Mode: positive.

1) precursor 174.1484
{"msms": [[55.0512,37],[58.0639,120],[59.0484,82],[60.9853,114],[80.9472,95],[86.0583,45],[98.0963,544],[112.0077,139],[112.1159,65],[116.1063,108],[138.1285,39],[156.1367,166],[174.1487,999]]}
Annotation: Ion formula C9H20NO2+; adduct and structure open. Confidence 1.00. RT 109 s.
Peak formulas, by exact mass: 58.0639 C3H8N+ (C6H12O2 lost) | 59.0484 C3H7O+ (C6H13NO lost) | 86.0583 C4H8NO+ (C5H12O lost) | 98.0963 C6H12N+ (C3H8O2 lost) | 116.1063 C6H14NO+ (C3H6O lost) | 138.1285 C9H16N+ (2 H2O lost) | 156.1367 C9H18NO+ (H2O lost) | 174.1487 precursor
Chance of each structure: Triisopropanolamine, CC(O)CN(CC(C)O)CC(C)O as [M+H-H2O]+, p=0.30 | 1-(2,6-dimethylmorpholin-4-yl)propan-2-ol, CC(O)CN1CC(C)OC(C)C1 as [M+H]+, p=0.14 | not listed, p=0.56

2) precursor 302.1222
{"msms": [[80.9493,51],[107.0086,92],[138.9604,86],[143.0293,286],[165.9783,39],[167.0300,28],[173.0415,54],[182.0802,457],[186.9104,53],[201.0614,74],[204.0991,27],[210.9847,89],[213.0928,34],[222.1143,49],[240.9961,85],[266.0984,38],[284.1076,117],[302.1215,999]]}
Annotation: Ion C11H21NNaO7+, likely [M+Na]+ of C11H21NO7; structure open. Confidence 0.93. RT 118 s.
Peak formulas, by exact mass: 107.0086 C4H4NaO2+ (C7H17NO5 lost) | 167.0300 C6H8NaO4+ (C5H13NO3 lost) | 173.0415 C5H10NaO5+ (C6H11NO2 lost) | 284.1076 C11H19NNaO6+ (H2O lost) | 302.1215 precursor
Chance of each structure for C11H21NO7 [M+Na]+: CC(C)C(NC(C=O)C(O)C(O)C(O)CO)C(=O)O, p=0.12 | N-(1-deoxy-fructopyranos-1-yl)-valine betaine, CC(C)C(NCC1(O)OCC(O)C(O)C1O)C(=O)O, p=0.05 | not listed, p=0.83

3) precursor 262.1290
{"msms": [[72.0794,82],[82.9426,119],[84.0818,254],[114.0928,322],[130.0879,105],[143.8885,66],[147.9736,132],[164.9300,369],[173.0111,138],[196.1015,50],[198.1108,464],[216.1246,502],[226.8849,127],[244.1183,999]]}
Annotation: Ion C11H20NO6+, likely [M+H]+ of C11H19NO6; structure open. Confidence 0.93. RT 120 s.
Peak formulas, by exact mass: 72.0794 C4H10N+ (C7H10O6 lost) | 84.0818 C5H10N+ (C6H10O6 lost) | 114.0928 C6H12NO+ (C5H8O5 lost) | 130.0879 C6H12NO2+ (C5H8O4 lost) | 198.1108 C10H16NO3+ (CH2O2 + H2O lost) | 216.1246 C10H18NO4+ (CH2O2 lost) | 244.1183 C11H18NO5+ (H2O lost)

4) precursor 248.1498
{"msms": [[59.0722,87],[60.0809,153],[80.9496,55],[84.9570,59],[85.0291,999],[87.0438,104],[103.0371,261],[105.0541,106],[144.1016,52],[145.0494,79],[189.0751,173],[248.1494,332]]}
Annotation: C11H21NO5, seen as [M+H]+: CAR 4:0;O. Only the carbons, unsaturation and extra oxygens of the chain are known. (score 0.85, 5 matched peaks). RT 141 s.
Peak formulas, by exact mass: 60.0809 C3H10N+ (C8H12O5 lost) | 85.0291 C4H5O2+ (C7H17NO3 lost) | 103.0371 C4H7O3+ (C7H15NO2 lost) | 144.1016 C7H14NO2+ (C4H8O3 lost) | 189.0751 C8H13O5+ (C3H9N lost) | 248.1494 precursor

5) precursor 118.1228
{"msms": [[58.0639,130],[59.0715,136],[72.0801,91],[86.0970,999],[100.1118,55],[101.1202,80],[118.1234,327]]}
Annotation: Ion formula C6H16NO+; adduct and structure open. Confidence 1.00. RT 152 s.
Peak formulas, by exact mass: 58.0639 C3H8N+ (C3H8O lost) | 72.0801 C4H10N+ (C2H6O lost) | 86.0970 C5H12N+ (CH4O lost) | 100.1118 C6H14N+ (H2O lost) | 118.1234 precursor
Chance of each structure for C6H15NO [M+H]+: N,N-diethylethanamine oxide, CC[N+]([O-])(CC)CC, p=0.11 | not listed, p=0.89

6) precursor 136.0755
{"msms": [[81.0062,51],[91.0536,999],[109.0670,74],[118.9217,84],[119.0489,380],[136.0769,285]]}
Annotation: Ion formula C8H10NO+; adduct and structure open. Confidence 1.00. RT 170 s.
Peak formulas, by exact mass: 91.0536 C7H7+ (CH3NO lost) | 119.0489 C8H7O+ (NH3 lost) | 136.0769 precursor

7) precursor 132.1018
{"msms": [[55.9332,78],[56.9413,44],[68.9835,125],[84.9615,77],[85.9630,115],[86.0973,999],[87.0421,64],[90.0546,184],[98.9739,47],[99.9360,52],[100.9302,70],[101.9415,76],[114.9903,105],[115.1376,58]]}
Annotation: Ion C6H14NO2+, likely [M+H]+ of C6H13NO2; structure open. Class: Carboxylic acids and derivatives. Confidence 0.94. RT 196 s.
Peak formulas, by exact mass: 86.0973 C5H12N+ (CH2O2 lost) | 90.0546 C3H8NO2+ (C3H6 lost)
Chance of each structure for C6H13NO2 [M+H]+: Leucine, CC(C)CC(N)C(=O)O, p=0.13 | (pentylamino) formate, CCCCCNOC=O, p=0.07 | Isoleucine, CCC(C)C(N)C(=O)O, p=0.04 | not listed, p=0.76

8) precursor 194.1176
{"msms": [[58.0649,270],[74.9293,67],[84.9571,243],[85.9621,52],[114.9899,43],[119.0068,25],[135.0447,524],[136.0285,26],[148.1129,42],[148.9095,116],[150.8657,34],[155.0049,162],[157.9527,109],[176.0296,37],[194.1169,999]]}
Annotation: Ion formula C11H16NO2+; adduct and structure open. Confidence 1.00. RT 244 s.
Peak formulas, by exact mass: 58.0649 C3H8N+ (C8H8O2 lost) | 135.0447 C8H7O2+ (C3H9N lost) | 148.1129 C10H14N+ (CH2O2 lost) | 194.1169 precursor
Chance of each structure for C11H16NO2 [M]+: (4-carboxyphenyl)methyl-trimethylazanium, C[N+](C)(C)Cc1ccc(C(=O)O)cc1, p=0.30 | (3-carboxyphenyl)methyl-trimethylazanium, C[N+](C)(C)Cc1cccc(C(=O)O)c1, p=0.05 | not listed, p=0.65

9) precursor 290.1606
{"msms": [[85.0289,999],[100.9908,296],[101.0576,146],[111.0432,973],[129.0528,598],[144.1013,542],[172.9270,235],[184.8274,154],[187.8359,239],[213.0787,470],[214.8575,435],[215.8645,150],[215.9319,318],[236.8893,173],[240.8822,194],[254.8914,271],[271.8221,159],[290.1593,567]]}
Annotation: Lipid: CAR 6:1;O2 (C13H23NO6, [M+H]+). The places of the oxygens and of any double bond are not determined. RT 246 s.
Peak formulas, by exact mass: 85.0289 C4H5O2+ | 111.0432 C6H7O2+ (C7H17NO4 lost) | 129.0528 C6H9O3+ (C7H15NO3 lost) | 144.1013 C7H14NO2+ (C6H10O4 lost) | 290.1593 precursor

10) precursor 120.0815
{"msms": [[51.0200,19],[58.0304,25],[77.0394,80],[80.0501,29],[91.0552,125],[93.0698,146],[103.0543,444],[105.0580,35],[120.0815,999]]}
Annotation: Ion formula C8H10N+; adduct and structure open. Confidence 1.00. RT 250 s.
Peak formulas, by exact mass: 77.0394 C6H5+ (C2H5N lost) | 80.0501 C5H6N+ (C3H4 lost) | 91.0552 C7H7+ (CH3N lost) | 93.0698 C7H9+ (HCN lost) | 103.0543 C8H7+ (NH3 lost) | 120.0815 precursor

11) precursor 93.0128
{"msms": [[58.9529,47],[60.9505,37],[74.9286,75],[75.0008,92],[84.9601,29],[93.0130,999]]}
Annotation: Unassigned. RT 273 s.

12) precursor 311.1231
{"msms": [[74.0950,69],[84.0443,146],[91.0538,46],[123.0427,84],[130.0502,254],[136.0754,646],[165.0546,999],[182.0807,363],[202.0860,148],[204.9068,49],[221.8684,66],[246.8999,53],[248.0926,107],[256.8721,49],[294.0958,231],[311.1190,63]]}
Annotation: [M+H]+ of C14H18N2O6. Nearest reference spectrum Glutamyltyrosine, NC(CCC(=O)NC(Cc1ccc(O)cc1)C(=O)O)C(=O)O; the fit is partial, so an isomer is as likely. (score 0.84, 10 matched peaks). RT 279 s.
Peak formulas, by exact mass: 84.0443 C4H6NO+ | 123.0427 C7H7O2+ (C7H12N2O4 lost) | 130.0502 C5H8NO3+ (C9H11NO3 lost) | 136.0754 C8H10NO+ (C6H9NO5 lost) | 165.0546 C9H9O3+ (C5H10N2O3 lost) | 182.0807 C9H12NO3+ (C5H7NO3 lost) | 202.0860 C12H12NO2+ (C2H7NO4 lost) | 248.0926 C13H14NO4+ (CH5NO2 lost) | 294.0958 C14H16NO6+ (NH3 lost)

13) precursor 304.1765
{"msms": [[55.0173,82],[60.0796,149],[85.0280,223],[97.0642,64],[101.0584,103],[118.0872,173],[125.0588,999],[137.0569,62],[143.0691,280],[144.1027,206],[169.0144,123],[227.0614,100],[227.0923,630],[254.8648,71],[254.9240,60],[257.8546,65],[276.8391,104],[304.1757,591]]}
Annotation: Ion C14H26NO6+, likely [M+H]+ of C14H25NO6; structure open. Class: Fatty Acyls. Confidence 0.91. RT 306 s.
Peak formulas, by exact mass: 55.0173 C3H3O+ | 60.0796 C3H10N+ | 85.0280 C4H5O2+ | 97.0642 C6H9O+ | 101.0584 C5H9O2+ | 118.0872 C5H12NO2+ (C9H14O4 lost) | 125.0588 C7H9O2+ (C7H17NO4 lost) | 143.0691 C7H11O3+ (C7H15NO3 lost) | 144.1027 C7H14NO2+ (C7H12O4 lost) | 227.0923 C11H15O5+ (C3H11NO lost) | 304.1757 precursor

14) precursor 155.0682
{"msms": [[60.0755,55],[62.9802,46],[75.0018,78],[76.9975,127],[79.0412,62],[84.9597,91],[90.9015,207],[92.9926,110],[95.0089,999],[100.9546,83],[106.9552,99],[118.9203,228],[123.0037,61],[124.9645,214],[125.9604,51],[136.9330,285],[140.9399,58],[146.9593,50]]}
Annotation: No annotation. RT 321 s.

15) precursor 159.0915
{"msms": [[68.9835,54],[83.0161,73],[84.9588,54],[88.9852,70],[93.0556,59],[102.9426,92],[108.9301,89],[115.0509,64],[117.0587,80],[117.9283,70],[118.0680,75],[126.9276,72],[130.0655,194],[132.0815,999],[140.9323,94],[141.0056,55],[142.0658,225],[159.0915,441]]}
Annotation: Ion C10H11N2+, likely [M+H]+ of C10H10N2; structure open. Confidence 0.97. RT 330 s.
Peak formulas, by exact mass: 130.0655 C9H8N+ (CH3N lost) | 132.0815 C9H10N+ (HCN lost) | 142.0658 C10H8N+ (NH3 lost) | 159.0915 precursor
Chance of each structure for C10H10N2 [M+H]+: 1,5-Naphthalenediamine, Nc1cccc2c(N)cccc12, p=0.26 | naphthalene-2,7-diamine, Nc1ccc2ccc(N)cc2c1, p=0.23 | not listed, p=0.51

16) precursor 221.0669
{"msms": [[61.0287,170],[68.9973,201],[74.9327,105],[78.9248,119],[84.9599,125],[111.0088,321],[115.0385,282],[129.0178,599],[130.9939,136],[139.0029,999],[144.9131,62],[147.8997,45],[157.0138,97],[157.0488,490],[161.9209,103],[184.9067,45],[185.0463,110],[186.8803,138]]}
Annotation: Ion C8H13O7+, likely [M+H]+ of C8H12O7; structure open. Confidence 0.93. RT 338 s.
Peak formulas, by exact mass: 61.0287 C2H5O2+ (C6H8O5 lost) | 68.9973 C3HO2+ (C5H12O5 lost) | 111.0088 C5H3O3+ (C3H10O4 lost) | 115.0385 C5H7O3+ (C3H6O4 lost) | 129.0178 C5H5O4+ (C3H8O3 lost) | 157.0138 C6H5O5+ (C2H8O2 lost) | 157.0488 C7H9O4+ (CH2O2 + H2O lost) | 185.0463 C8H9O5+ (2 H2O lost)
Chance of each structure for C8H12O7 [M+H]+: 2-(2-ethoxy-2-oxoethyl)-2-hydroxybutanedioic acid, CCOC(=O)CC(O)(CC(=O)O)C(=O)O, p=0.40 | Citronensauredimethylester, COC(=O)CC(O)(CC(=O)OC)C(=O)O, p=0.04 | 3-ethoxycarbonyl-3-hydroxypentanedioic acid, CCOC(=O)C(O)(CC(=O)O)CC(=O)O, p=0.03 | not listed, p=0.53

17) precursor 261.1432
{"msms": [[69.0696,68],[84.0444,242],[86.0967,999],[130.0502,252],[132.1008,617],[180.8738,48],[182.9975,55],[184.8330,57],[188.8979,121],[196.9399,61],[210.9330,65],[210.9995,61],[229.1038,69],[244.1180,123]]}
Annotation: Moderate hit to gamma-Glutamylleucine, CC(C)CC(N=C(O)CCC(N)C(=O)O)C(=O)O; C11H20N2O5 as [M+H]+. The formula is firmer than the structure. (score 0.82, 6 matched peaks). RT 356 s.
Peak formulas, by exact mass: 84.0444 C4H6NO+ (C7H15NO4 lost) | 86.0967 C5H12N+ (C6H9NO5 lost) | 130.0502 C5H8NO3+ (C6H13NO2 lost) | 132.1008 C6H14NO2+ (C5H7NO3 lost) | 244.1180 C11H18NO5+ (NH3 lost)

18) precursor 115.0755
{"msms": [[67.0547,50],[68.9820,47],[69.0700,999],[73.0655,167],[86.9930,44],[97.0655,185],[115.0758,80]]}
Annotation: Ion C6H11O2+, likely [M+H]+ of C6H10O2; structure open. Confidence 0.94. RT 364 s.
Peak formulas, by exact mass: 67.0547 C5H7+ (CH4O2 lost) | 69.0700 C5H9+ (CH2O2 lost) | 73.0655 C4H9O+ (C2H2O lost) | 97.0655 C6H9O+ (H2O lost) | 115.0758 precursor
Chance of each structure for C6H10O2 [M+H]+: Caprolactone, O=C1CCCCCO1, p=0.38 | 5-Hexanolide, CC1CCCC(=O)O1, p=0.07 | Gamma-Caprolactone, CCC1CCC(=O)O1, p=0.05 | not listed, p=0.50

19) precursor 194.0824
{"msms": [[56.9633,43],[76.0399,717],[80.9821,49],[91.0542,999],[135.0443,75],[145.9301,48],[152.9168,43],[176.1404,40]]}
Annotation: C10H11NO3, seen as [M+H]+; assigned to Phenylacetylglycine, O=C(O)CNC(=O)Cc1ccccc1. Confidence 0.91. RT 426 s.
Peak formulas, by exact mass: 76.0399 C2H6NO2+ (C8H6O lost) | 91.0542 C7H7+ benzyl/tropylium | 135.0443 C8H7O2+ (C2H5NO lost)
Chance of each structure for C10H11NO3 [M+H]+: Phenylacetylglycine, O=C(O)CNC(=O)Cc1ccccc1, p=0.91 | not listed, p=0.09

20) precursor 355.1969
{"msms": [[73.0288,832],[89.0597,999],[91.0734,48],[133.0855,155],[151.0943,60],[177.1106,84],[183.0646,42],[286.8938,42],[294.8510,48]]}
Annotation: Ion C15H31O9+, likely [M+H]+ of C15H30O9; structure open. Confidence 0.96. RT 468 s.
Peak formulas, by exact mass: 73.0288 C3H5O2+ | 89.0597 C4H9O2+ | 133.0855 C6H13O3+ | 177.1106 C8H17O4+ (C7H14O5 lost) | 183.0646 C9H11O4+ (C6H20O5 lost)
Chance of each structure for C15H30O9 [M+H]+: O=COCCOCCOCCOCCOCCOCCOCCO (in silico), p=0.22 | not listed, p=0.78

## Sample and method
Organism: Mus musculus
Acquired on: 6545 Q-TOF LC/MS
Study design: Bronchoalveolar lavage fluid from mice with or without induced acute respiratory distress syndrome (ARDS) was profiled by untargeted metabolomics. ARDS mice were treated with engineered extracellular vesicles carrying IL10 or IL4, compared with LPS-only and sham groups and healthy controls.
Sample metadata: treatment: LPS ARDS plus IL4 engineered EVs; latitude and longitude as deposited: 40.00 N, 83.02 W; material: bronchoalveolar lavage fluid; extract: chloroform-methanol-water (1:3:1); health: ARDS model
Dataset: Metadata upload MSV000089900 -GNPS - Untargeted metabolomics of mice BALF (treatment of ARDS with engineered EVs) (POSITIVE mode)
